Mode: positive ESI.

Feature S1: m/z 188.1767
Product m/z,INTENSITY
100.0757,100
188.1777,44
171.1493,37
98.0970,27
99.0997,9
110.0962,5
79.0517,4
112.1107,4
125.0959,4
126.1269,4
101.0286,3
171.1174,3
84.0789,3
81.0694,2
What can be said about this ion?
Ion C9H22N3O+, likely [M+H]+ of C9H21N3O; structure open. Estimated probability 0.96. RT = 0.3 min.
Peaks: 98.0970 C6H12N+ loss of C3H10N2O; 100.0757 C5H10NO+ loss of C4H12N2; 110.0962 C7H12N+ loss of C2H10N2O; 112.1107 C7H14N+ loss of C2H8N2O; 171.1493 C9H19N2O+ loss of NH3; 188.1777 C9H22N3O+ (precursor)

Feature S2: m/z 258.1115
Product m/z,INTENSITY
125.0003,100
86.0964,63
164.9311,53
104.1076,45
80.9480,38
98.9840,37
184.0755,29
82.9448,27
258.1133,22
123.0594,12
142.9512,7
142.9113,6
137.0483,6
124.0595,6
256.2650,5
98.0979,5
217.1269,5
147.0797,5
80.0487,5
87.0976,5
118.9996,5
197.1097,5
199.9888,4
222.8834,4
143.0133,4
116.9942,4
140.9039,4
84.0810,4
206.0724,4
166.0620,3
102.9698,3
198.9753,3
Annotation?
The ion is C8H21NO6P+. Class: Glycerophospholipids. Estimated probability 1.00. RT = 0.4 min.
Peaks: 80.0487 C5H6N+; 86.0964 C5H12N+; 98.0979 C6H12N+; 98.9840 H4O4P+; 104.1076 C5H14NO+; 258.1133 C8H21NO6P+ (precursor)

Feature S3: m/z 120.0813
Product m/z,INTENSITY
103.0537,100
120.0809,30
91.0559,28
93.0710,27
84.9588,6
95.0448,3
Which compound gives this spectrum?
The ion is C8H10N+. May be an in-source fragment. Estimated probability 1.00. RT = 1.1 min.
Peaks: 91.0559 C7H7+ loss of CH3N; 93.0710 C7H9+ loss of HCN; 103.0537 C8H7+ loss of NH3; 120.0809 C8H10N+ (precursor)

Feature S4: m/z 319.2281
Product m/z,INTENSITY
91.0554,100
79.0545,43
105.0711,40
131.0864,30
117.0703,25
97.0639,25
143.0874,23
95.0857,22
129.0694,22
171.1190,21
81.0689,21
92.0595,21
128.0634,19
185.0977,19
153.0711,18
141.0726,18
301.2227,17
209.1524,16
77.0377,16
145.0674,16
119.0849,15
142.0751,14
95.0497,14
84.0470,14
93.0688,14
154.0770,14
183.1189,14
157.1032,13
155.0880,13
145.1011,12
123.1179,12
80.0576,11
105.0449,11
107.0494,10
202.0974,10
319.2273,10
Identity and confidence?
The ion is C20H31O3+. Estimated probability 1.00. RT = 2.6 min.
Peaks: 77.0377 C6H5+; 79.0545 C6H7+; 81.0689 C6H9+; 91.0554 C7H7+; 93.0688 C7H9+; 95.0497 C6H7O+; 95.0857 C7H11+; 97.0639 C6H9O+; 105.0711 C8H9+; 107.0494 C7H7O+; 117.0703 C9H9+; 119.0849 C9H11+; 123.1179 C9H15+; 129.0694 C10H9+; 131.0864 C10H11+; 143.0874 C11H11+; 145.1011 C11H13+; 153.0711 C12H9+; 157.1032 C12H13+; 171.1190 C13H15+; 209.1524 C13H21O2+; 319.2273 C20H31O3+ (precursor)

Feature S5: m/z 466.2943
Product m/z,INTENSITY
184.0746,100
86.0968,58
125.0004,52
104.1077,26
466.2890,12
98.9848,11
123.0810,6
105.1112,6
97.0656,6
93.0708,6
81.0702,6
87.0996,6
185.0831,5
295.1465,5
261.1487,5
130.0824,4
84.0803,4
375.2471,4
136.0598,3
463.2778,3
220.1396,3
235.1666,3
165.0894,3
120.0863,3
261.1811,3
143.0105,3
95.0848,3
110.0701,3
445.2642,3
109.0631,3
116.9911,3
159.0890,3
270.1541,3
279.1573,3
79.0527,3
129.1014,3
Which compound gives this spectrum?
LPC 14:1, C22H44NO7P, [M+H]+; lysophosphatidylcholine by its class-specific fragments. RT = 2.7 min.
Peaks: 81.0702 C6H9+; 86.0968 C5H12N+; 93.0708 C7H9+; 97.0656 C6H9O+; 98.9848 H4O4P+; 104.1077 C5H14NO+; 123.0810 C8H11O+; 466.2890 C22H45NO7P+ (precursor)

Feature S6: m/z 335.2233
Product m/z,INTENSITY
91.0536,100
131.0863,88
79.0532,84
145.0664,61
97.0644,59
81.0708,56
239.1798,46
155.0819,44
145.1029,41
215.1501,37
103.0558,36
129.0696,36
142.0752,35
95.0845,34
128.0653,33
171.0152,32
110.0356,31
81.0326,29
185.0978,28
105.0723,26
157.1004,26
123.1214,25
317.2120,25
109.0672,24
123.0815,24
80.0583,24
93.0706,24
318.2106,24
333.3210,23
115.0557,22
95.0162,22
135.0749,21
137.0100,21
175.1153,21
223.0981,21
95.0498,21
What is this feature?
The ion is C20H31O4+. Estimated probability 1.00. RT = 2.7 min.
Ranked candidates for C20H32O5 [M+H-H2O]+: Prostaglandin E2, CCCCCC(O)C=CC1C(O)CC(=O)C1CC=CCCCC(=O)O (16%); none of these (84%)
Peaks: 79.0532 C6H7+; 81.0326 C5H5O+; 81.0708 C6H9+; 91.0536 C7H7+; 93.0706 C7H9+; 95.0498 C6H7O+; 95.0845 C7H11+; 97.0644 C6H9O+; 103.0558 C8H7+; 115.0557 C9H7+; 123.0815 C8H11O+; 129.0696 C10H9+; 131.0863 C10H11+; 145.0664 C10H9O+; 145.1029 C11H13+; 157.1004 C12H13+; 223.0981 C12H15O4+; 239.1798 C18H23+ loss of C2H8O4; 317.2120 C20H29O3+ loss of H2O

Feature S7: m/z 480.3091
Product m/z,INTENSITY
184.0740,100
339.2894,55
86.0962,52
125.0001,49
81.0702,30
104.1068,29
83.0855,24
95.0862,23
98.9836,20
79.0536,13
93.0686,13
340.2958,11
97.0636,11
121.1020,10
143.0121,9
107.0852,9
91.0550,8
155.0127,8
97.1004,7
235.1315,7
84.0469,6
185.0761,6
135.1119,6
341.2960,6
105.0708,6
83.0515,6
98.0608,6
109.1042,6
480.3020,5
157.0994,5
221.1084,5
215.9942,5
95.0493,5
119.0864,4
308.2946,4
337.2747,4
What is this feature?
The ion is C23H47NO7P+. Class: Glycerophospholipids. Estimated probability 0.94. RT = 2.7 min.
Peaks: 79.0536 C6H7+; 81.0702 C6H9+; 83.0855 C6H11+; 86.0962 C5H12N+; 91.0550 C7H7+; 93.0686 C7H9+; 95.0493 C6H7O+; 95.0862 C7H11+; 97.0636 C6H9O+; 97.1004 C7H13+; 98.0608 C5H8NO+; 98.9836 H4O4P+; 104.1068 C5H14NO+; 105.0708 C8H9+; 107.0852 C8H11+; 119.0864 C9H11+; 121.1020 C9H13+; 235.1315 C14H19O3+; 308.2946 C20H38NO+; 337.2747 C21H37O3+; 339.2894 C21H39O3+

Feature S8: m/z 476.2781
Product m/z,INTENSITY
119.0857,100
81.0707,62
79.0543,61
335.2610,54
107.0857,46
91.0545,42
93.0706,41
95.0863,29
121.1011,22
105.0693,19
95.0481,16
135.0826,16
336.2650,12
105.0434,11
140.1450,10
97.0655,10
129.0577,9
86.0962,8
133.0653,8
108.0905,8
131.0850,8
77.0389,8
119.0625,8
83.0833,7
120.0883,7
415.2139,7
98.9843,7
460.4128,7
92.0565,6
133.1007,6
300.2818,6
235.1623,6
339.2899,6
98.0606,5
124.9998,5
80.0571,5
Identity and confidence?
Level 3: LPE 18:3 | C23H42NO7P | [M+H]+. Double-bond position and branching are not determined. RT = 2.8 min.
Peaks: 77.0389 C6H5+; 79.0543 C6H7+; 81.0707 C6H9+; 91.0545 C7H7+; 93.0706 C7H9+; 95.0481 C6H7O+; 95.0863 C7H11+; 97.0655 C6H9O+; 98.0606 C5H8NO+; 98.9843 H4O4P+; 105.0693 C8H9+; 107.0857 C8H11+; 119.0857 C9H11+; 121.1011 C9H13+; 131.0850 C10H11+; 133.0653 C9H9O+; 133.1007 C10H13+; 140.1450 C9H18N+; 335.2610 C21H35O3+; 339.2899 C21H39O3+

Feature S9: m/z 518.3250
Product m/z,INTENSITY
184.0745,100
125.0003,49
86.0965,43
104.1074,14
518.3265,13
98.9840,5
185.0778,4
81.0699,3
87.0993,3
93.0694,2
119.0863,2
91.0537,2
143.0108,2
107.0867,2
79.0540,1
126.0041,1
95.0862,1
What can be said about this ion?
[M+H]+ of LPC 18:3, C26H48NO7P (rule-based lipid annotation). Double-bond position and branching are not determined. RT = 2.8 min.
Peaks: 86.0965 C5H12N+; 98.9840 H4O4P+; 104.1074 C5H14NO+; 518.3265 C26H49NO7P+ (precursor)

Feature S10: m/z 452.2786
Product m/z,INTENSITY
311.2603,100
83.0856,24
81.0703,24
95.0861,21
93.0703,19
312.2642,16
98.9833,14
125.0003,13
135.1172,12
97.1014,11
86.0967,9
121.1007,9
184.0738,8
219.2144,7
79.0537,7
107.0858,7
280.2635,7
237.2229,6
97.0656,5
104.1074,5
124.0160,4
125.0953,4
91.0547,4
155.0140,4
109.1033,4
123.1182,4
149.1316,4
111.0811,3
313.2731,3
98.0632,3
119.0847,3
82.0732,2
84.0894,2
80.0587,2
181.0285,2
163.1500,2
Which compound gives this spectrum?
The ion is C21H43NO7P+. Class: Glycerophospholipids. Estimated probability 0.99. RT = 2.8 min.
Peaks: 79.0537 C6H7+; 81.0703 C6H9+; 83.0856 C6H11+; 86.0967 C5H12N+; 91.0547 C7H7+; 93.0703 C7H9+; 95.0861 C7H11+; 97.0656 C6H9O+; 97.1014 C7H13+; 98.9833 H4O4P+; 104.1074 C5H14NO+; 107.0858 C8H11+; 121.1007 C9H13+; 124.0160 C2H7NO3P+; 125.0953 C8H13O+; 135.1172 C10H15+; 237.2229 C16H29O+; 280.2635 C18H34NO+; 311.2603 C19H35O3+

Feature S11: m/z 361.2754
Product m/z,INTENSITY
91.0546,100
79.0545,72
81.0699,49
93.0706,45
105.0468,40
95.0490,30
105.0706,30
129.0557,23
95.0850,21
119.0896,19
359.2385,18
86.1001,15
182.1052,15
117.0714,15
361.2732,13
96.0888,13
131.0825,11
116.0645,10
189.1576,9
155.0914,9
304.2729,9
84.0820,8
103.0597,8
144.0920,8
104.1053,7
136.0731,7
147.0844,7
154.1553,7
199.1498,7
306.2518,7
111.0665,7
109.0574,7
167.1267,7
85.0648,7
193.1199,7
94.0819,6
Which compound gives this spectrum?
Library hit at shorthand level: *OCC1CO1 with * = one 20:4 acyl chain | C23H36O3 | [M+H]+. RT = 2.9 min.
Peaks: 79.0545 C6H7+; 81.0699 C6H9+; 85.0648 C5H9O+; 91.0546 C7H7+; 93.0706 C7H9+; 95.0490 C6H7O+; 95.0850 C7H11+; 105.0706 C8H9+; 117.0714 C9H9+; 129.0557 C6H9O3+; 199.1498 C15H19+; 361.2732 C23H37O3+ (precursor)

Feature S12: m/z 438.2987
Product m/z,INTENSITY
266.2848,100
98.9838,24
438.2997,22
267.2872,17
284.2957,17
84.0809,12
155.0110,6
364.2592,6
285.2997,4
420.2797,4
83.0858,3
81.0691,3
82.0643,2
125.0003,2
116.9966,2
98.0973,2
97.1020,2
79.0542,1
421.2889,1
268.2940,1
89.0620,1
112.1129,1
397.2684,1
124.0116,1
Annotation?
Lipid LPE O-16:1 (C21H44NO6P, [M+H]+), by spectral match. (ether lysophosphatidylethanolamine). RT = 3.0 min.
Peaks: 79.0542 C6H7+; 81.0691 C6H9+; 83.0858 C6H11+; 84.0809 C5H10N+; 97.1020 C7H13+; 98.0973 C6H12N+; 98.9838 H4O4P+; 112.1129 C7H14N+; 155.0110 C3H8O5P+; 266.2848 C18H36N+; 284.2957 C18H38NO+; 364.2592 C18H39NO4P+ loss of C3H6O2; 438.2997 C21H45NO6P+ (precursor)

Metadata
Sample origin: Mus musculus
Mass spectrometer: maXis
Study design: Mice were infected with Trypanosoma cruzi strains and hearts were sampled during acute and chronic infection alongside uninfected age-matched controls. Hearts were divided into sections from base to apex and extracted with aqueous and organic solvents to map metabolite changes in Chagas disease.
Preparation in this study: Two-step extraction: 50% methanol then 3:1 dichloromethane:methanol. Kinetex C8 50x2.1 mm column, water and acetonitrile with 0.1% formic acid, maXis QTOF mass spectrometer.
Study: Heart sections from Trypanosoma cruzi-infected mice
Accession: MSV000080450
